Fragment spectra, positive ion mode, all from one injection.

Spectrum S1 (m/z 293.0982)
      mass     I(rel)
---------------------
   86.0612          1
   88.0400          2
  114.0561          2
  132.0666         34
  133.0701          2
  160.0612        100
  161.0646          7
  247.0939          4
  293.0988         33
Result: [M+H]+, C10H16N2O8, OC(=O)CN(CCN(CC(=O)O)CC(=O)O)CC(=O)O, EDTA [level 2]. Belongs to Organic acids and derivatives / Carboxylic acids and derivatives. Retention time: 0.3 min.
Peaks:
- 86.0612 C4H8NO+
- 88.0400 C3H6NO2+
- 114.0561 C5H8NO2+ (C5H9NO6 lost)
- 132.0666 C5H10NO3+ (C5H7NO5 lost)
- 160.0612 C6H10NO4+ (*CCN(CC(=O)O)CC(=O)O)
- 247.0939 C9H15N2O6+ (CH2O2 lost)
- 293.0988 C10H17N2O8+ precursor

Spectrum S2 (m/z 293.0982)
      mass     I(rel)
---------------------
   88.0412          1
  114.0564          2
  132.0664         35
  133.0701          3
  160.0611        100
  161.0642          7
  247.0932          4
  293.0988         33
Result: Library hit: EDTA; C10H16N2O8; [M+H]+; C(C(=O)O)N(CCN(CC(=O)O)CC(=O)O)CC(=O)O. Belongs to Organic acids and derivatives > Carboxylic acids and derivatives. Retention time: 0.3 min.
Peaks:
- 88.0412 C3H6NO2+
- 114.0564 C5H8NO2+ (C5H9NO6 lost)
- 132.0664 C5H10NO3+ (C5H7NO5 lost)
- 160.0611 C6H10NO4+ (*CCN(CC(=O)O)CC(=O)O)
- 247.0932 C9H15N2O6+ (CH2O2 lost)
- 293.0988 C10H17N2O8+ precursor

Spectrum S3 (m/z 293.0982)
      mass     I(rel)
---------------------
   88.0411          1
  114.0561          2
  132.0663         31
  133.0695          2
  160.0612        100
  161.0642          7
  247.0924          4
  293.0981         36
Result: Putatively EDTA (C10H16N2O8, [M+H]+): O=C(O)CN(CCN(CC(=O)O)CC(=O)O)CC(=O)O. Retention time: 0.3 min.
Peaks:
- 88.0411 C3H6NO2+
- 114.0561 C5H8NO2+ (C5H9NO6 lost)
- 132.0663 C5H10NO3+ (C5H7NO5 lost)
- 160.0612 C6H10NO4+ (*CCN(CC(=O)O)CC(=O)O)
- 247.0924 C9H15N2O6+ (CH2O2 lost)
- 293.0981 C10H17N2O8+ precursor

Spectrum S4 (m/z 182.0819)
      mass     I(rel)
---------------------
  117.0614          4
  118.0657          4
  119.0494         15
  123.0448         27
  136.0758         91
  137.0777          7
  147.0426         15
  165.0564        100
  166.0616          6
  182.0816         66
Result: [M+H]+, C9H11NO3, NC(Cc1ccc(O)cc1)C(=O)O, Tyrosine [level 2]. Class: Organic acids and derivatives / Carboxylic acids and derivatives. Retention time: 0.3 min.
Peaks:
- 119.0494 C8H7O+ (CH5NO2 lost)
- 123.0448 C7H7O2+ (C2H5NO lost)
- 136.0758 C8H10NO+ (CH2O2 lost)
- 147.0426 C9H7O2+ (H2O + NH3 lost)
- 165.0564 C9H9O3+ (NH3 lost)
- 182.0816 C9H12NO3+ precursor

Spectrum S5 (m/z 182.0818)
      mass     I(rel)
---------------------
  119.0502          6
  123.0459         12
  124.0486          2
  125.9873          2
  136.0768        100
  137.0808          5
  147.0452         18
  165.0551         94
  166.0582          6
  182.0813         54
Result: [M+H]+ of Tyrosine (C9H11NO3); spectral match. NC(Cc1ccc(O)cc1)C(=O)O. Retention time: 0.4 min.
Peaks:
- 119.0502 C8H7O+ (CH5NO2 lost)
- 123.0459 C7H7O2+ (C2H5NO lost)
- 136.0768 C8H10NO+ (CH2O2 lost)
- 147.0452 C9H7O2+ (H2O + NH3 lost)
- 165.0551 C9H9O3+ (NH3 lost)
- 182.0813 C9H12NO3+ precursor

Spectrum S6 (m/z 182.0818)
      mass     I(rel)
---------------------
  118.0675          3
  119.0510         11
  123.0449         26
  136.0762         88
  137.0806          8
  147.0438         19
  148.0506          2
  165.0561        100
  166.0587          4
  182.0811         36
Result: Putatively Tyrosine (C9H11NO3, [M+H]+): NC(Cc1ccc(O)cc1)C(=O)O. Compound class: Carboxylic acids and derivatives. Retention time: 0.4 min.
Peaks:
- 119.0510 C8H7O+ (CH5NO2 lost)
- 123.0449 C7H7O2+ (C2H5NO lost)
- 136.0762 C8H10NO+ (CH2O2 lost)
- 147.0438 C9H7O2+ (H2O + NH3 lost)
- 165.0561 C9H9O3+ (NH3 lost)
- 182.0811 C9H12NO3+ precursor

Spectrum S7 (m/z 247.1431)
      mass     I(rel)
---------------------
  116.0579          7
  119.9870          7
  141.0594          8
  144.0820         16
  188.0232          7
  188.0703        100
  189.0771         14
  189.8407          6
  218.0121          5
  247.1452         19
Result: Ion formula C14H19N2O2+; adduct and structure open. Retention time: 2.0 min.
Peaks:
- 144.0820 C10H10N+ (C4H9NO2 lost)
- 188.0703 C11H10NO2+ (C3H9N lost)
- 247.1452 C14H19N2O2+ precursor

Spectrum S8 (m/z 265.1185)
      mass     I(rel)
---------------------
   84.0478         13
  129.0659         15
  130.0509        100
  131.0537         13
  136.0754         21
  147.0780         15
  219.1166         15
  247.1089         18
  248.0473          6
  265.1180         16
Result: C13H16N2O4, seen as [M+H]+; assigned to Phenylacetylglutamine, NC(=O)CCC(NC(=O)Cc1ccccc1)C(=O)O. Class: Carboxylic acids and derivatives. Retention time: 2.2 min.
Ranked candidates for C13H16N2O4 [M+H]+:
- Phenylacetylglutamine, NC(=O)CCC(NC(=O)Cc1ccccc1)C(=O)O 0.92
- other 0.08
Peaks:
- 129.0659 C5H9N2O2+ (C8H8O2 lost)
- 130.0509 C5H8NO3+ (*C(CCC(N)=O)C(=O)O)
- 136.0754 C8H10NO+ (*NC(=O)Cc1ccccc1)
- 147.0780 C5H11N2O3+ (*NC(CCC(N)=O)C(=O)O)
- 247.1089 C13H15N2O3+ (H2O lost)
- 265.1180 C13H17N2O4+ precursor

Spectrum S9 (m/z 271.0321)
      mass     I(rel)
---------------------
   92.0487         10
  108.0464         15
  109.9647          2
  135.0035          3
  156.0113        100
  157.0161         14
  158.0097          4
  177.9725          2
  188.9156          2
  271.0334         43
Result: sulfamethizole, C9H10N4O2S2, [M+H]+, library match (level 2). SMILES Cc1nnc(NS(=O)(=O)c2ccc(N)cc2)s1. Retention time: 2.5 min.
Peaks:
- 92.0487 C6H6N+ (*c1ccc(N)cc1)
- 156.0113 C6H6NO2S+ (*S(=O)(=O)c1ccc(N)cc1)
- 158.0097 C6H8NS2+ (C3H3N3O2 lost)
- 271.0334 C9H11N4O2S2+ precursor

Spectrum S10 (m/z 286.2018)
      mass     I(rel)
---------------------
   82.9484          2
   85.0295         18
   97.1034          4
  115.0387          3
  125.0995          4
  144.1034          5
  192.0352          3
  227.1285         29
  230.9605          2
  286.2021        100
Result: Level 3: CAR 8:1 | C15H27NO4 | [M+H]+. Retention time: 2.9 min.
Peaks:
- 85.0295 C4H5O2+
- 115.0387 C5H7O3+ (C10H21NO lost)
- 144.1034 C7H14NO2+ (C8H14O2 lost)
- 227.1285 C12H19O4+ (C3H9N lost)
- 286.2021 C15H28NO4+ precursor

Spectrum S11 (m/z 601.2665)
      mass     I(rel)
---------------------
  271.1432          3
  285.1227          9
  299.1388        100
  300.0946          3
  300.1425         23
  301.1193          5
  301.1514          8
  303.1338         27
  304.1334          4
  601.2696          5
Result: Ion formula C33H37N4O7+; adduct and structure open. Class: Tetrapyrroles and derivatives. Retention time: 3.6 min.
Peaks:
- 299.1388 C17H19N2O3+
- 303.1338 C16H19N2O4+
- 304.1334 C20H18NO2+
- 601.2696 C33H37N4O7+ precursor

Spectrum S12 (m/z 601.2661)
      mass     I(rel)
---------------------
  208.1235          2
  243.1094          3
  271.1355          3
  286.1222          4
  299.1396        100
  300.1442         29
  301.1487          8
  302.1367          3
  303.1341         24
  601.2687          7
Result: Ion formula C33H37N4O7+; adduct and structure open. Retention time: 3.6 min.
Peaks:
- 286.1222 C20H16NO+
- 299.1396 C17H19N2O3+
- 303.1341 C16H19N2O4+
- 601.2687 C33H37N4O7+ precursor

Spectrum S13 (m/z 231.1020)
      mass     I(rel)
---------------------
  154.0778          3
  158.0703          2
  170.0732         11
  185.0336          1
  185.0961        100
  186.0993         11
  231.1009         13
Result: Ion C14H15O3+, likely [M+H]+ of C14H14O3; structure open. Retention time: 3.6 min.
Peaks:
- 185.0961 C13H13O+ (CH2O2 lost)
- 231.1009 C14H15O3+ precursor

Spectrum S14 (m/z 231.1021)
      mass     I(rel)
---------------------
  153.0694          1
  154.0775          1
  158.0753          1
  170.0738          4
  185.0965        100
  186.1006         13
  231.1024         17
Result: Ion C14H15O3+, likely [M+H]+ of C14H14O3; structure open. Class: Naphthalenes. Retention time: 3.7 min.
Peaks:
- 185.0965 C13H13O+ (CH2O2 lost)
- 231.1024 C14H15O3+ precursor

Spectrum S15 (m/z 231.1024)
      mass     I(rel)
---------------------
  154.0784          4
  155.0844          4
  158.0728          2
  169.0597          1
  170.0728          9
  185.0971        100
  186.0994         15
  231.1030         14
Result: Ion C14H15O3+, likely [M+H]+ of C14H14O3; structure open. Class: Naphthalenes. Retention time: 3.7 min.
Peaks:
- 155.0844 C12H11+ (C2H4O3 lost)
- 185.0971 C13H13O+ (CH2O2 lost)
- 231.1030 C14H15O3+ precursor

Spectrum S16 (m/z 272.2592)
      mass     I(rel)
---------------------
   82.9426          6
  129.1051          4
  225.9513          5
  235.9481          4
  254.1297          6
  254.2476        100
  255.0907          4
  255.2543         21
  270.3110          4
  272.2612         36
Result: Ion formula C16H34NO2+; adduct and structure open. Retention time: 3.7 min.
Ranked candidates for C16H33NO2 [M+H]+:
- 3-dehydrohexadecasphinganine, CCCCCCCCCCCCCC(=O)C(N)CO 0.17
- other 0.83
Peaks:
- 254.2476 C16H32NO+ (H2O lost)
- 272.2612 C16H34NO2+ precursor

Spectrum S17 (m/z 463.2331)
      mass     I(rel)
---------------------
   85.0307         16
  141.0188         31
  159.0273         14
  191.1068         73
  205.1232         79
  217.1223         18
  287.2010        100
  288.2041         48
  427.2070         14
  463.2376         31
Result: Ion formula C25H35O8+; adduct and structure open. Retention time: 3.8 min.
Peaks:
- 141.0188 C6H5O4+
- 159.0273 C6H7O5+
- 191.1068 C12H15O2+
- 205.1232 C13H17O2+
- 217.1223 C14H17O2+
- 287.2010 C19H27O2+ (C6H8O6 lost)
- 427.2070 C25H31O6+ (2 H2O lost)
- 463.2376 C25H35O8+ precursor

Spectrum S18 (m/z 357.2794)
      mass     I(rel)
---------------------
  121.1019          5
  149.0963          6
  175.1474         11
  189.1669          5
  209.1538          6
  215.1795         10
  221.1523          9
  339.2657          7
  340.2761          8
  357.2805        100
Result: Tentative composition C24H37O2+. Retention time: 4.1 min.
Peaks:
- 121.1019 C9H13+
- 149.0963 C10H13O+
- 175.1474 C13H19+ (C11H18O2 lost)
- 209.1538 C13H21O2+ (C11H16 lost)
- 215.1795 C16H23+ (C8H14O2 lost)
- 221.1523 C14H21O2+ (C10H16 lost)
- 339.2657 C24H35O+ (H2O lost)
- 357.2805 C24H37O2+ precursor

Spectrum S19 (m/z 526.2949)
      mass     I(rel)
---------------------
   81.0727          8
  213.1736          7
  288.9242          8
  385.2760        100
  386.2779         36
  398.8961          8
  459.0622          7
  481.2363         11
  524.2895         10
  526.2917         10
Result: [M+H]+ of LPE 22:6, C27H44NO7P (rule-based lipid annotation). Retention time: 4.2 min.
Peaks:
- 385.2760 C25H37O3+ (C2H8NO4P lost)
- 481.2363 C25H38O7P+ (C2H7N lost)

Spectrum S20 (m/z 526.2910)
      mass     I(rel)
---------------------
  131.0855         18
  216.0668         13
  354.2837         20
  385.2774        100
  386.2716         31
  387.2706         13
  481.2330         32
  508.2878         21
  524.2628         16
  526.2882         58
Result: Level 3: LPE 22:6 | C27H44NO7P | [M+H]+. Double-bond position and branching are not determined. Retention time: 4.2 min.
Peaks:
- 131.0855 C10H11+
- 216.0668 C12H10NO3+
- 385.2774 C25H37O3+ (C2H8NO4P lost)
- 386.2716 C24H36NO3+ (C3H9O4P lost)
- 481.2330 C25H38O7P+ (C2H7N lost)
- 508.2878 C27H43NO6P+ (H2O lost)
- 526.2882 C27H45NO7P+ precursor

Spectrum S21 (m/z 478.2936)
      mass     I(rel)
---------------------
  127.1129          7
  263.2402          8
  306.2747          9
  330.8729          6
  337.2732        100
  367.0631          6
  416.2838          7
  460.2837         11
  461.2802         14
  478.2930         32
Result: LPE 18:2, C23H44NO7P, [M+H]+; lysophosphatidylethanolamine by its class-specific fragments. Double-bond position and branching are not determined. Retention time: 4.2 min.
Peaks:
- 127.1129 C8H15O+
- 337.2732 C21H37O3+ (C2H8NO4P lost)
- 460.2837 C23H43NO6P+ (H2O lost)
- 478.2930 C23H45NO7P+ precursor

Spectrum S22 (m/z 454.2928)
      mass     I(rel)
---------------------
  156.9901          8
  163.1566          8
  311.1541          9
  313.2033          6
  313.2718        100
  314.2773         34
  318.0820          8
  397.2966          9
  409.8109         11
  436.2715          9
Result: Fragments are those of a lysophosphatidylethanolamine. Mass fits LPE 16:0, C21H44NO7P, as [M+H]+. Retention time: 4.3 min.
Peaks:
- 156.9901 C2H6O6P+
- 313.2718 C19H37O3+ (C2H8NO4P lost)

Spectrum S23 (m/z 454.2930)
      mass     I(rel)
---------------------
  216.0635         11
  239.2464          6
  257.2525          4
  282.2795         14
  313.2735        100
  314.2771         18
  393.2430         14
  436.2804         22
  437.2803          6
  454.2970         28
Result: [M+H]+ of LPE 16:0, C21H44NO7P (rule-based lipid annotation). Retention time: 4.3 min.
Peaks:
- 282.2795 C18H36NO+ (C3H9O6P lost)
- 313.2735 C19H37O3+ (C2H8NO4P lost)
- 393.2430 C19H38O6P+ (C2H7NO lost)
- 436.2804 C21H43NO6P+ (H2O lost)
- 454.2970 C21H45NO7P+ precursor

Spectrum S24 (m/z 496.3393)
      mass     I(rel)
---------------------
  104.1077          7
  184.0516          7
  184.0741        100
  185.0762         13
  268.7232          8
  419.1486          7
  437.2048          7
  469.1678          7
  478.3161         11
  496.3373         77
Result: [M+H]+ of LPC 16:0, C24H50NO7P (rule-based lipid annotation). Retention time: 4.4 min.
Peaks:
- 104.1077 C5H14NO+

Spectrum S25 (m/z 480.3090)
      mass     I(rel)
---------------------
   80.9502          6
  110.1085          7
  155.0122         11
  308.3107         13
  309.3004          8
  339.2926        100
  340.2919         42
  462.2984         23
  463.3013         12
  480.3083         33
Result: lysophosphatidylethanolamine; LPE 18:1; C23H46NO7P; [M+H]+. Retention time: 4.4 min.
Peaks:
- 339.2926 C21H39O3+ (C2H8NO4P lost)
- 462.2984 C23H45NO6P+ (H2O lost)
- 480.3083 C23H47NO7P+ precursor

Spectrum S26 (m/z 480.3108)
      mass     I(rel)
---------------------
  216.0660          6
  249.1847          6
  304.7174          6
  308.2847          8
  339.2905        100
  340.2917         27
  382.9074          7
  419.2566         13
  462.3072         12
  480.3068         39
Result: lysophosphatidylethanolamine; LPE 18:1; C23H46NO7P; [M+H]+. The chain is known only by its carbons and double bonds. Retention time: 4.4 min.
Peaks:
- 249.1847 C16H25O2+
- 339.2905 C21H39O3+ (C2H8NO4P lost)
- 419.2566 C21H40O6P+ (C2H7NO lost)
- 480.3068 C23H47NO7P+ precursor

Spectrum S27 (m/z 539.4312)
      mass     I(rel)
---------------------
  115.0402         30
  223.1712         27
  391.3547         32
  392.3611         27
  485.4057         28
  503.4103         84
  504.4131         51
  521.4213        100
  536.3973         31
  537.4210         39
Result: Tentative composition C32H59O6+. Retention time: 5.4 min.
Ranked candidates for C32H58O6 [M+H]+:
- 13,20-dioxodotriacontanedioic acid, O=C(O)CCCCCCCCCCCC(=O)CCCCCCC(=O)CCCCCCCCCCCC(=O)O 0.19
- other 0.81
Peaks:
- 115.0402 C5H7O3+
- 223.1712 C14H23O2+
- 391.3547 C26H47O2+ (C6H12O4 lost)
- 503.4103 C32H55O4+ (2 H2O lost)
- 521.4213 C32H57O5+ (H2O lost)

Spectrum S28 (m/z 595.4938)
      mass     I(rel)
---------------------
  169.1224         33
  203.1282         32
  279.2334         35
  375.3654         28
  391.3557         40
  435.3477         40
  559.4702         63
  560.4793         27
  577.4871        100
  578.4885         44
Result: Tentative composition C36H67O6+. Retention time: 5.7 min.
Peaks:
- 169.1224 C10H17O2+
- 203.1282 C10H19O4+
- 279.2334 C18H31O2+
- 375.3654 C26H47O+
- 391.3557 C26H47O2+
- 435.3477 C27H47O4+ (C9H20O2 lost)
- 559.4702 C36H63O4+ (2 H2O lost)
- 577.4871 C36H65O5+ (H2O lost)

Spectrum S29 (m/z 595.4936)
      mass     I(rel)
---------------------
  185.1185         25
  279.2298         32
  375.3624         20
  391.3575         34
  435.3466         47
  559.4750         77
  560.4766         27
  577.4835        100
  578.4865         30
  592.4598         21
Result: Tentative composition C36H67O6+. Retention time: 5.8 min.
Peaks:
- 185.1185 C10H17O3+
- 279.2298 C18H31O2+
- 375.3624 C26H47O+
- 391.3575 C26H47O2+
- 435.3466 C27H47O4+ (C9H20O2 lost)
- 559.4750 C36H63O4+ (2 H2O lost)
- 577.4835 C36H65O5+ (H2O lost)

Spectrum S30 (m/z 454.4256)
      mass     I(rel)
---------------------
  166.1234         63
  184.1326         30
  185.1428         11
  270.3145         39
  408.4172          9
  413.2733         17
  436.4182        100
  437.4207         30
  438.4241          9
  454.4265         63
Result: Tentative composition C28H56NO3+. Retention time: 5.9 min.
Peaks:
- 166.1234 C10H16NO+
- 184.1326 C10H18NO2+
- 270.3145 C18H40N+ (C10H16O3 lost)
- 408.4172 C27H54NO+ (CH2O2 lost)
- 436.4182 C28H54NO2+ (H2O lost)
- 454.4265 C28H56NO3+ precursor

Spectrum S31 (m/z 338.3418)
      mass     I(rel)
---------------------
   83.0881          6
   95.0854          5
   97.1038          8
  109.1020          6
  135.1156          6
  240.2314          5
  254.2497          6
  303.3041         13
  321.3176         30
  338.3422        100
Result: Ion C22H44NO+, likely [M+H]+ of C22H43NO; structure open. Class: Fatty Acyls. Retention time: 5.9 min.
Peaks:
- 95.0854 C7H11+
- 109.1020 C8H13+
- 135.1156 C10H15+
- 240.2314 C15H30NO+ (C7H14 lost)
- 254.2497 C16H32NO+ (C6H12 lost)
- 303.3041 C22H39+ (H2O + NH3 lost)
- 321.3176 C22H41O+ (NH3 lost)
- 338.3422 C22H44NO+ precursor

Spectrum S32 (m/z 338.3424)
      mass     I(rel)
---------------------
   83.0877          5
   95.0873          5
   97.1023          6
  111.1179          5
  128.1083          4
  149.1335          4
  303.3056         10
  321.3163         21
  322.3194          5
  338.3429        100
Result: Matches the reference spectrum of FA 22:1 amide: C22H43NO, ion [M+H]+. Retention time: 5.9 min.
Peaks:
- 95.0873 C7H11+
- 97.1023 C7H13+
- 111.1179 C8H15+
- 128.1083 C7H14NO+
- 149.1335 C11H17+ (C11H27NO lost)
- 303.3056 C22H39+ (H2O + NH3 lost)
- 321.3163 C22H41O+ (NH3 lost)
- 338.3429 C22H44NO+ precursor

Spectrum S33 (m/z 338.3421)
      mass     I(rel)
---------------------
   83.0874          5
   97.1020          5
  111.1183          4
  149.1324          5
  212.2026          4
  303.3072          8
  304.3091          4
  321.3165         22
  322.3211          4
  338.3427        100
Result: [M+H]+ of FA 22:1 amide, C22H43NO; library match, given at the level the spectrum supports. (fatty acid amide). Retention time: 6.0 min.
Peaks:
- 83.0874 C6H11+
- 97.1020 C7H13+
- 111.1183 C8H15+
- 149.1324 C11H17+ (C11H27NO lost)
- 212.2026 C13H26NO+ (C9H18 lost)
- 303.3072 C22H39+ (H2O + NH3 lost)
- 321.3165 C22H41O+ (NH3 lost)
- 338.3427 C22H44NO+ precursor

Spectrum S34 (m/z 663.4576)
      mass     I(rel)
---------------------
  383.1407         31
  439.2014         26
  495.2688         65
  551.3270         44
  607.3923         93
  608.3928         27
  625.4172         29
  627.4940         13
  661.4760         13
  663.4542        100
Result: Ion formula C42H64O4P+; adduct and structure open. Class: Organic phosphoric acids and derivatives. Retention time: 6.3 min.
Peaks:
- 383.1407 C22H24O4P+
- 439.2014 C26H32O4P+
- 495.2688 C30H40O4P+ (C12H24 lost)
- 551.3270 C34H48O4P+ (C8H16 lost)
- 607.3923 C38H56O4P+ (C4H8 lost)
- 663.4542 C42H64O4P+ precursor

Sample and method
Organism or sample type: Homo sapiens
Acquired on: maXis
Preparation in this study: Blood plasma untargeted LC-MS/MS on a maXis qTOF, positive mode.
Time: 005 min after dosing
Method: LC-MS/MS positive mode maXis
Clinical group: after antibiotics
Treatment: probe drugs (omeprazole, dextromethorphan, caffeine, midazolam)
Material: blood plasma
Title: INN - Drug Metabolism Blood
Accession: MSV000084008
